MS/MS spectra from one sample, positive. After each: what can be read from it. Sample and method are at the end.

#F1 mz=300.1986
55.055 8 C4H7+
67.055 15 C5H7+
69.070 14 C5H9+
79.054 20 C6H7+
81.070 29 C6H9+
83.049 8 C5H7O+
83.086 8 C6H11+
93.070 46 C7H9+
95.086 20 C7H11+
105.070 4 C8H9+
107.086 32 C8H11+
109.101 12 C8H13+
119.086 7 C9H11+
121.065 8 C8H9O+
121.101 30 C9H13+
123.117 13 C9H15+
125.060 10 C7H9O2+
135.081 13 C9H11O+
139.075 18 C8H11O2+
153.091 10 C9H13O2+
161.133 12 C12H17+
163.148 100 C12H19+
167.107 4 C10H15O2+
177.164 9 C13H21+
187.148 14 C14H19+
205.159 12 C14H21O+ loss of C2H9NOS
223.171 7
283.173 40 C16H27O2S+ loss of NH3
Annotation: Ion formula C16H30NO2S+; adduct and structure open. Estimated probability 0.93. Retention time: 4.8 min.

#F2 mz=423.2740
81.070 13 C6H9+
93.070 23 C7H9+
95.086 25 C7H11+
105.070 13 C8H9+
107.086 15 C8H11+
109.101 10 C8H13+
114.092 12
119.086 7 C9H11+
121.101 12 C9H13+
131.086 8 C10H11+
131.118 9
133.101 10 C10H13+
135.117 12 C10H15+
145.101 12 C11H13+
147.117 15 C11H15+
157.098 8
159.117 15 C12H15+
323.237 12 C23H31O+
333.222 8 C24H29O+ loss of H10O5
341.248 27 C23H33O2+ loss of CH6O4
351.232 19 C24H31O2+ loss of H8O4
353.249 13
369.243 10 C24H33O3+ loss of 3 H2O
371.257 7
405.264 100 C24H37O5+ loss of H2O
405.311 7
406.268 18
423.274 8 C24H39O6+ (precursor)
Annotation: Ion formula C24H39O6+; adduct and structure open. Estimated probability 0.97. Retention time: 4.8 min.

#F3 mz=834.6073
70.066 4
72.081 3
86.097 7
337.253 7 C24H33O+
355.264 100 C24H35O2+
356.267 12
373.274 67 C24H37O3+
374.277 5
391.285 3
426.322 13 C24H44NO5+
Annotation: Ion formula C48H84NO10+; adduct and structure open. Estimated probability 0.95. Retention time: 4.9 min.

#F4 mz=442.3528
60.081 15 C3H10N+
69.070 9 C5H9+
81.070 7 C6H9+
83.086 4
85.029 100 C4H5O2+
93.070 3
95.086 13 C7H11+
97.101 3
107.086 8 C8H11+
109.101 9 C8H13+
111.080 5 C7H11O+
121.101 4
133.101 4
135.117 8 C10H15+
144.102 12 C7H14NO2+
189.164 5 C14H21+
442.353 61 C25H48NO5+ (precursor)
Annotation: CAR 18:1;O, C25H47NO5, [M+H]+; acylcarnitine by its class-specific fragments. Retention time: 5.3 min.

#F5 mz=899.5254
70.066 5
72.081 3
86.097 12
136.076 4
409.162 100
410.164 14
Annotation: No confident match or formula. Retention time: 5.1 min.

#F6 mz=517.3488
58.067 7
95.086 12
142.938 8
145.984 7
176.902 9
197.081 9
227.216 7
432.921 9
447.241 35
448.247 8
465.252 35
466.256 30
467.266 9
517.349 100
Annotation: No confident match or formula. Retention time: 5.2 min.

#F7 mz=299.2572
55.055 42 C4H7+
57.070 24 C4H9+
67.055 31 C5H7+
69.070 100 C5H9+
71.086 12 C5H11+
81.070 66 C6H9+
83.086 92 C6H11+
93.070 24 C7H9+
95.086 68 C7H11+
97.065 13 C6H9O+
97.101 96 C7H13+
105.070 15 C8H9+
107.086 24 C8H11+
109.101 38 C8H13+
111.117 40 C8H15+
119.086 20 C9H11+
121.101 30 C9H13+
123.117 22 C9H15+
133.101 24 C10H13+
135.117 26 C10H15+
147.117 26 C11H15+
149.133 28 C11H17+
161.133 20 C12H17+
163.148 20 C12H19+
175.148 18
189.164 12
245.226 26 C18H29+ loss of 3 H2O
263.237 37 C18H31O+ loss of 2 H2O
Annotation: Ion formula C18H35O3+; adduct and structure open. Estimated probability 1.00. Retention time: 5.1 min.

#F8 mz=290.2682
56.050 4 C3H6N+
57.070 3 C4H9+
58.066 4 C3H8N+
71.086 2 C5H11+
74.060 8 C3H8NO+
86.060 2 C4H8NO+
88.076 8 C4H10NO+
118.086 3 C5H12NO2+
122.081 8 C4H12NO3+
242.248 39 C15H32NO+ loss of CH4O2
243.251 3
272.259 2 C16H34NO2+ loss of H2O
290.269 100 C16H36NO3+ (precursor)
Annotation: Ion formula C16H36NO3+; adduct and structure open. Estimated probability 0.99. Retention time: 5.1 min.

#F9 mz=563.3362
59.975 6
60.081 32 C3H10N+
67.055 9 C5H7+
79.055 5 C6H7+
81.070 22 C6H9+
85.029 100 C4H5O2+
85.065 5 C5H9O+
86.097 6 C5H12N+
93.070 10 C7H9+
95.085 6 C7H11+
103.093 5
107.085 9 C8H11+
109.101 9 C8H13+
121.101 36 C9H13+
126.022 90 C2H8NO3S+
135.117 21 C10H15+
144.102 30 C7H14NO2+
147.117 10 C11H15+
149.133 6 C11H17+
161.132 9 C12H17+
277.216 10 C18H29O2+
339.267 6 C24H35O+
353.897 7
402.228 7
437.338 11 C25H45N2O4+
438.324 67
563.337 84 C27H51N2O8S+ (precursor)
Annotation: Likely formula C27H50N2O8S ([M+H]+, ion C27H51N2O8S+). Estimated probability 0.92. Retention time: 4.6 min.
Possible structures for C27H50N2O8S [M+H]+ (probability): C[N+](C)(C)CC(CC(=O)[O-])OC(=O)CCCCCCCC=CCCCCCCCC(=O)NCCS(=O)(=O)O (in silico) (19%); other (81%)

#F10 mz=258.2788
55.055 9 C4H7+
57.070 6 C4H9+
69.070 25 C5H9+
83.086 29 C6H11+
95.086 7 C7H11+
97.101 11 C7H13+
121.065 14
125.095 6
149.060 32
165.104 7
205.913 9
224.125 39
240.269 100 C16H34N+ loss of H2O
258.280 51 C16H36NO+ (precursor)
Annotation: Likely formula C16H35NO ([M+H]+, ion C16H36NO+). Estimated probability 0.92. Retention time: 4.8 min.
Possible structures for C16H35NO [M+H]+ (probability): 1-aminohexadecan-2-ol, CCCCCCCCCCCCCCC(O)CN (22%); CCCCCCCCCCCCC(O)CCCN (in silico) (3%); other (75%)

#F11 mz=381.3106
69.070 13 C5H9+
72.081 42 C4H10N+
81.070 6 C6H9+
93.070 6 C7H9+
95.086 6 C7H11+
101.887 5
105.070 7 C8H9+
121.101 6 C9H13+
135.117 6 C10H15+
151.076 12 C9H11O2+
163.076 13 C10H11O2+
226.976 6
241.288 6 C17H37+
275.200 9
292.228 13 C18H30NO2+ loss of C4H11NO
346.273 39 C22H36NO2+ loss of H2O + NH3
363.301 100 C22H39N2O2+ loss of H2O
364.302 7
381.312 48 C22H41N2O3+ (precursor)
Annotation: Likely formula C22H40N2O3 ([M+H]+, ion C22H41N2O3+). Estimated probability 0.92. Retention time: 4.9 min.

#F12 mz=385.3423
67.055 5 C5H7+
72.081 53 C4H10N+
73.065 4
81.070 5 C6H9+
83.086 4
88.065 3
93.070 4 C7H9+
95.086 7 C7H11+
98.060 4
109.102 5 C8H13+
135.117 4
232.928 6
350.306 67 C22H40NO2+ loss of H2O + NH3
351.311 7
367.333 100 C22H43N2O2+ loss of H2O
368.334 13
385.345 19 C22H45N2O3+ (precursor)
Annotation: Likely formula C22H44N2O3 ([M+H]+, ion C22H45N2O3+). Estimated probability 0.97. Retention time: 4.9 min.

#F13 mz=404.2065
69.034 12 C4H5O+
93.070 8 C7H9+
105.070 100 C8H9+
119.049 6 C8H7O+
121.065 41 C8H9O+
129.055 6 C6H9O3+
267.123 4 C14H19O5+
Annotation: Likely formula C22H26O6 ([M+NH4]+, ion C22H30NO6+). Estimated probability 0.97. Retention time: 5.3 min.
Possible structures for C22H26O6 [M+NH4]+ (probability): Cc1ccc(C2OC3COC(c4ccc(C)cc4)OC3C(C(O)CO)O2)cc1 (47%); Cc1ccc(C2OCC(C(O)C(O)C3COC(c4ccc(C)cc4)O3)O2)cc1 (9%); Cc1ccccc1C1OC2COC(c3ccccc3C)OC2C(C(O)CO)O1 (4%); Cc1ccc(C2OCC(C3OC(c4ccc(C)cc4)OC3C(O)CO)O2)cc1 (3%); other (37%)

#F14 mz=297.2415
55.055 9 C4H7+
67.055 49 C5H7+
69.070 20 C5H9+
71.049 14 C4H7O+
79.054 12 C6H7+
81.070 90 C6H9+
83.086 19 C6H11+
85.065 13 C5H9O+
93.070 21 C7H9+
95.086 100 C7H11+
97.101 15 C7H13+
107.086 18 C8H11+
109.101 57 C8H13+
119.086 11 C9H11+
121.101 28 C9H13+
123.117 29 C9H15+
131.086 8 C10H11+
133.101 13 C10H13+
135.117 24 C10H15+
137.132 14 C10H17+
145.101 9 C11H13+
147.117 17 C11H15+
149.133 9 C11H17+
161.133 18 C12H17+
243.211 12 C18H27+ loss of 3 H2O
261.221 26 C18H29O+ loss of 2 H2O
279.232 61 C18H31O2+ loss of H2O
297.242 16 C18H33O3+ (precursor)
Annotation: Ion formula C18H33O3+; adduct and structure open. Estimated probability 1.00. Retention time: 5.3 min.

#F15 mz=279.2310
53.992 6
57.070 7 C4H9+
67.055 70 C5H7+
69.070 8 C5H9+
77.888 6
80.948 6
81.070 94 C6H9+
83.086 7 C6H11+
93.070 15 C7H9+
95.086 100 C7H11+
97.065 6 C6H9O+
97.102 8 C7H13+
105.070 8 C8H9+
109.101 40 C8H13+
116.044 7
119.086 8 C9H11+
121.102 17 C9H13+
123.117 17 C9H15+
147.117 8 C11H15+
149.024 15
161.134 8
204.044 15
219.057 29
279.231 13 C18H31O2+ (precursor)
Annotation: Ion formula C18H31O2+; adduct and structure open. Estimated probability 1.00. Retention time: 4.8 min.

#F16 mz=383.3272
67.055 6 C5H7+
70.066 17 C4H8N+
72.081 53 C4H10N+
73.065 4 C4H9O+
81.070 17 C6H9+
93.070 4 C7H9+
95.086 5 C7H11+
98.060 3
107.086 4 C8H11+
109.101 4 C8H13+
119.086 4
121.101 7 C9H13+
149.132 4 C11H17+
178.815 3
348.291 58 C22H38NO2+ loss of H2O + NH3
349.293 5
365.317 100 C22H41N2O2+ loss of H2O
366.320 6
Annotation: Likely formula C22H42N2O3 ([M+H]+, ion C22H43N2O3+). Estimated probability 0.97. Retention time: 4.6 min.

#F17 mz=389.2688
81.070 16 C6H9+
93.070 8 C7H9+
95.086 17 C7H11+
105.070 13 C8H9+
107.086 13 C8H11+
109.102 8 C8H13+
119.086 10 C9H11+
121.101 16 C9H13+
131.086 10 C10H11+
133.101 16 C10H13+
135.117 16 C10H15+
145.101 14 C11H13+
147.117 17 C11H15+
157.102 17 C12H13+
159.117 20 C12H15+
161.133 10 C12H17+
163.112 8 C11H15O+
171.117 9 C13H15+
175.112 10 C12H15O+
177.128 9 C12H17O+
189.128 11 C13H17O+
211.149 10 C16H19+
335.237 36 C24H31O+ loss of 3 H2O
343.264 9 C23H35O2+ loss of CH2O2
353.248 69 C24H33O2+ loss of 2 H2O
354.253 8
371.259 32 C24H35O3+ loss of H2O
389.269 100 C24H37O4+ (precursor)
Annotation: Ion formula C24H37O4+; adduct and structure open. Likely class: Steroids and steroid derivatives. Estimated probability 1.00. Retention time: 4.9 min.

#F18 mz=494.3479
60.081 20 C3H10N+
85.029 100 C4H5O2+
111.044 3
123.044 58 C7H7O2+
137.060 4
144.102 6 C7H14NO2+
149.060 4 C9H9O2+
163.076 4 C10H11O2+
305.246 3
333.242 34 C21H33O3+
334.246 4
435.274 6 C25H39O6+ loss of C3H9N
494.348 74 C28H48NO6+ (precursor)
Annotation: Fragments are those of a acylcarnitine. Mass fits CAR 21:4;O2, C28H47NO6, as [M+H]+. Retention time: 5.3 min.

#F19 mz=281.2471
55.055 42 C4H7+
57.070 31 C4H9+
67.055 23 C5H7+
69.070 98 C5H9+
71.086 15 C5H11+
81.070 65 C6H9+
83.086 92 C6H11+
93.070 24 C7H9+
95.086 64 C7H11+
97.065 14 C6H9O+
97.101 100 C7H13+
107.085 22 C8H11+
109.101 40 C8H13+
111.117 35 C8H15+
119.086 27 C9H11+
121.101 37 C9H13+
123.117 23 C9H15+
133.101 31 C10H13+
135.117 30 C10H15+
147.117 30 C11H15+
149.133 31 C11H17+
151.112 12 C10H15O+
161.132 25
163.148 21 C12H19+
175.148 21
245.227 43 C18H29+ loss of 2 H2O
263.237 34 C18H31O+ loss of H2O
281.248 17 C18H33O2+ (precursor)
Annotation: Ion formula C18H33O2+; adduct and structure open. Likely class: Fatty Acyls. Estimated probability 1.00. Retention time: 5.1 min.

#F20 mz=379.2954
67.055 15 C5H7+
69.070 6 C5H9+
70.065 5 C4H8N+
72.081 56 C4H10N+
81.070 17 C6H9+
95.086 5 C7H11+
109.101 7 C8H13+
123.117 6 C9H15+
135.081 5 C9H11O+
147.081 14 C10H11O+
151.076 10 C9H11O2+
161.096 5 C11H13O+
163.076 11 C10H11O2+
171.117 5 C13H15+
175.076 13 C11H11O2+
175.112 7 C12H15O+
185.096 5 C13H13O+
203.107 4 C13H15O2+
227.180 7
245.190 15 C17H25O+
255.174 8
273.185 12
290.211 11 C18H28NO2+ loss of C4H11NO
344.259 47 C22H34NO2+ loss of H2O + NH3
345.263 6
361.286 100 C22H37N2O2+ loss of H2O
362.289 12
379.296 25 C22H39N2O3+ (precursor)
Annotation: Likely formula C22H38N2O3 ([M+H]+, ion C22H39N2O3+). Estimated probability 0.89. Retention time: 4.6 min.

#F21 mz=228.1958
55.055 11 C4H7+
67.055 29 C5H7+
69.070 14 C5H9+
75.038 6
79.055 6 C6H7+
81.070 38 C6H9+
83.086 35 C6H11+
93.070 8 C7H9+
95.086 100 C7H11+
97.101 34 C7H13+
105.070 6 C8H9+
109.101 52 C8H13+
116.107 5 C6H14NO+
119.085 11 C9H11+
133.101 12 C10H13+ loss of C3H13NO2
135.117 10 C10H15+ loss of C3H11NO2
163.941 14
175.149 52 C13H19+ loss of 2 H2O + NH3
181.951 23
193.159 13 C13H21O+ loss of H2O + NH3
212.066 11
228.198 11 C13H26NO2+ (precursor)
Annotation: Ion formula C13H26NO2+; adduct and structure open. Estimated probability 1.00. Retention time: 4.7 min.

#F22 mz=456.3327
60.081 21 C3H10N+
67.055 9 C5H7+
69.070 9 C5H9+
81.070 29 C6H9+
85.029 100 C4H5O2+
93.070 21 C7H9+
95.086 49 C7H11+
105.070 9 C8H9+
107.086 24 C8H11+
109.101 12 C8H13+
119.086 31 C9H11+
121.101 36 C9H13+
126.022 13
133.101 23 C10H13+
135.117 35 C10H15+
140.068 11
145.101 10 C11H13+
147.117 25 C11H15+
149.133 21 C11H17+
159.116 17 C12H15+
161.133 11 C12H17+
163.148 12 C12H19+
173.133 9 C13H17+
175.148 10 C13H19+
207.176 10
215.181 8
277.217 22 C18H29O2+
456.333 86 C25H46NO6+ (precursor)
Annotation: [M+H]+ of CAR 18:2;O2, C25H45NO6 (rule-based lipid annotation). The places of the oxygens and of any double bond are not determined. Retention time: 5.2 min.
